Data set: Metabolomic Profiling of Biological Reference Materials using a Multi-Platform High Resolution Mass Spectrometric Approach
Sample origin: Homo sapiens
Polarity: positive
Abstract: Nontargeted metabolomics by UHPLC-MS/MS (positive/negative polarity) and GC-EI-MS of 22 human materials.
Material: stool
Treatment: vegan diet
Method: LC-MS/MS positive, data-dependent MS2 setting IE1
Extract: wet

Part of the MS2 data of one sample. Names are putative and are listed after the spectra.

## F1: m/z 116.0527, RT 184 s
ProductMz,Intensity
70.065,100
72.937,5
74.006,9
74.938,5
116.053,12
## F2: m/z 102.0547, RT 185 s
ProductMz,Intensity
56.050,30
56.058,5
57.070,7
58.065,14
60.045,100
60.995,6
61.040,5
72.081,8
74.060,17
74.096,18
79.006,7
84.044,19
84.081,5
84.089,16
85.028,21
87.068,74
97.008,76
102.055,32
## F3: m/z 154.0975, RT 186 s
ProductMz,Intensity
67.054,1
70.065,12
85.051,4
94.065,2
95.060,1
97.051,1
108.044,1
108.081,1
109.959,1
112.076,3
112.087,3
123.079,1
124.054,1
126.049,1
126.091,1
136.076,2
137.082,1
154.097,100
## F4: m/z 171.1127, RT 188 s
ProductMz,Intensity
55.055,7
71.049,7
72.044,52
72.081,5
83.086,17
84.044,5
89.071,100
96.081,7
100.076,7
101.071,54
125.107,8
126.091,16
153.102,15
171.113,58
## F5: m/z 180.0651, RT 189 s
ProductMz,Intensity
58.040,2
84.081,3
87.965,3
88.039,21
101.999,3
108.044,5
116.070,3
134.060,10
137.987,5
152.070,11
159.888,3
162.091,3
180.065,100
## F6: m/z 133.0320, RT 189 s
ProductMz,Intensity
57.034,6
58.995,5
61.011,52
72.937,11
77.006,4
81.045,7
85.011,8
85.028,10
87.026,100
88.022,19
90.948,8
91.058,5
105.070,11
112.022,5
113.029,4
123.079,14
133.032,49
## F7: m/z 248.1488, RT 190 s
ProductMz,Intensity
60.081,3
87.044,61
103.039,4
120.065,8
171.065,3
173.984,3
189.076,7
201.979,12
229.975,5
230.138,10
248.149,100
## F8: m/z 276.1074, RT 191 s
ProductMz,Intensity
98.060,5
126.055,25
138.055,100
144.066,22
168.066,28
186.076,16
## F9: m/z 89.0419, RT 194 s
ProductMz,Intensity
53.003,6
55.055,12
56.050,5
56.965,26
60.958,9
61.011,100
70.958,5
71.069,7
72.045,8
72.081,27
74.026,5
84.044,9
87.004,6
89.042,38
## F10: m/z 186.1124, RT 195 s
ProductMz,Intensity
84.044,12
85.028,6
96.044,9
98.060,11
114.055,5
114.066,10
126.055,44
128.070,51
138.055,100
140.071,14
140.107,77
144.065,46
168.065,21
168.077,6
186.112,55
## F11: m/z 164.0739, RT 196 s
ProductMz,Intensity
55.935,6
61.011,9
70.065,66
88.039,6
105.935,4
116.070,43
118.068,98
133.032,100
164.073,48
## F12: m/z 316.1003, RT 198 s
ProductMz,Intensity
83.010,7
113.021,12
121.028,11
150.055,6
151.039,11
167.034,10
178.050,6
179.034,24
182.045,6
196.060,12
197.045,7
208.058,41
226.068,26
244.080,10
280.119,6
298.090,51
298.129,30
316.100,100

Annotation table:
F1 (116.0527): Ion formula C5H10NS+; adduct and structure open. May be an in-source fragment.
Annotated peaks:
- 70.065 = C4H8N+
- 74.006 = C2H4NS+
- 116.053 = C5H10NS+ (precursor)
F2 (102.0547): Ion formula C4H8NO2+; adduct and structure open.
Annotated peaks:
- 56.050 = C3H6N+
- 58.065 = C3H8N+
- 60.045 = C2H6NO+
- 74.060 = C3H8NO+
- 84.044 = C4H6NO+
- 85.028 = C4H5O2+
- 102.055 = C4H8NO2+ (precursor)
F3 (154.0975): Ion formula C7H12N3O+; adduct and structure open.
Annotated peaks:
- 67.054 = C5H7+
- 70.065 = C4H8N+
- 94.065 = C6H8N+
- 95.060 = C5H7N2+
- 108.044 = C6H6NO+
- 112.076 = C6H10NO+
- 112.087 = C5H10N3+
- 154.097 = C7H12N3O+ (precursor)
Candidates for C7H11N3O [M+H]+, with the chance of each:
- N-Acetylhistamine, CC(=O)NCCc1c[nH]cn1, p=0.09
- N=C1NC(=O)CC2CCCN12, p=0.09
- none of these, p=0.82
F4 (171.1127): Ion formula C8H15N2O2+; adduct and structure open. (p = 1.00).
Annotated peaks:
- 55.055 = C4H7+
- 71.049 = C4H7O+
- 72.044 = C3H6NO+
- 72.081 = C4H10N+
- 83.086 = C6H11+
- 84.044 = C4H6NO+
- 89.071 = C3H9N2O+
- 96.081 = C6H10N+
- 100.076 = C5H10NO+
- 101.071 = C4H9N2O+
- 125.107 = C7H13N2+
- 126.091 = C7H12NO+
- 153.102 = C8H13N2O+
- 171.113 = C8H15N2O2+ (precursor)
F5 (180.0651): Ion formula C9H10NO3+; adduct and structure open.
Annotated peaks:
- 88.039 = C3H6NO2+
- 108.044 = C6H6NO+
- 134.060 = C8H8NO+
- 152.070 = C8H10NO2+
- 180.065 = C9H10NO3+ (precursor)
F6 (133.0320): Ion formula C5H9O2S+; adduct and structure open. May be an in-source fragment. (p = 0.95).
Annotated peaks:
- 57.034 = C3H5O+
- 58.995 = C2H3S+
- 61.011 = C2H5S+
- 77.006 = C2H5OS+
- 85.011 = C4H5S+
- 85.028 = C4H5O2+
- 87.026 = C4H7S+
- 133.032 = C5H9O2S+ (precursor)
F7 (248.1488): Likely formula C11H21NO5 ([M+H]+, ion C11H22NO5+).
Annotated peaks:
- 60.081 = C3H10N+
- 87.044 = C4H7O2+
- 103.039 = C4H7O3+
- 120.065 = C4H10NO3+
- 171.065 = C8H11O4+
- 189.076 = C8H13O5+
- 230.138 = C11H20NO4+
- 248.149 = C11H22NO5+ (precursor)
F8 (276.1074): Ion formula C11H18NO7+; adduct and structure open. Likely class: Organooxygen compounds.
Annotated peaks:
- 98.060 = C5H8NO+
- 126.055 = C6H8NO2+
- 138.055 = C7H8NO2+
- 144.066 = C6H10NO3+
- 168.066 = C8H10NO3+
- 186.076 = C8H12NO4+
F9 (89.0419): Likely formula C4H8S ([M+H]+, ion C4H9S+).
Annotated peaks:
- 55.055 = C4H7+
- 61.011 = C2H5S+
- 89.042 = C4H9S+ (precursor)
Candidates, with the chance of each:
- Tetrahydrothiophene, C1CCSC1 as [M+H]+, p=0.10
- 2-ethylsulfanylethanol, CCSCCO as [M+H-H2O]+, p=0.04
- Allyl methyl sulfide, C=CCSC as [M+H]+, p=0.03
- none of these, p=0.83
F10 (186.1124): Ion formula C9H16NO3+; adduct and structure open. Likely class: Carboxylic acids and derivatives. (p = 1.00).
Annotated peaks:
- 84.044 = C4H6NO+
- 85.028 = C4H5O2+
- 96.044 = C5H6NO+
- 98.060 = C5H8NO+
- 114.055 = C5H8NO2+
- 126.055 = C6H8NO2+
- 128.070 = C6H10NO2+
- 138.055 = C7H8NO2+
- 140.071 = C7H10NO2+
- 140.107 = C8H14NO+
- 144.065 = C6H10NO3+
- 186.112 = C9H16NO3+ (precursor)
F11 (164.0739): Ion formula C6H14NO2S+; adduct and structure open. Likely class: Carboxylic acids and derivatives.
Annotated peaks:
- 61.011 = C2H5S+
- 70.065 = C4H8N+
- 88.039 = C3H6NO2+
- 116.070 = C5H10NO2+
- 118.068 = C5H12NS+
- 133.032 = C5H9O2S+
- 164.073 = C6H14NO2S+ (precursor)
F12 (316.1003): Likely formula C11H19NO8 ([M+Na]+, ion C11H19NNaO8+). (p = 0.98).
Annotated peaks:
- 83.010 = C2H4NaO2+
- 113.021 = C3H6NaO3+
- 121.028 = C7H5O2+
- 150.055 = C8H8NO2+
- 151.039 = C8H7O3+
- 167.034 = C8H7O4+
- 178.050 = C9H8NO3+
- 179.034 = C9H7O4+
- 182.045 = C8H8NO4+
- 196.060 = C9H10NO4+
- 197.045 = C9H9O5+
- 208.058 = C8H11NNaO4+
- 226.068 = C8H13NNaO5+
- 244.080 = C8H15NNaO6+
- 298.090 = C11H17NNaO7+
- 316.100 = C11H19NNaO8+ (precursor)
Candidates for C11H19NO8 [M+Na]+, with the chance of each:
- N-Acetylmuramic Acid, CC(=O)NC1C(O)OC(CO)C(O)C1OC(C)C(=O)O, p=0.28
- none of these, p=0.72
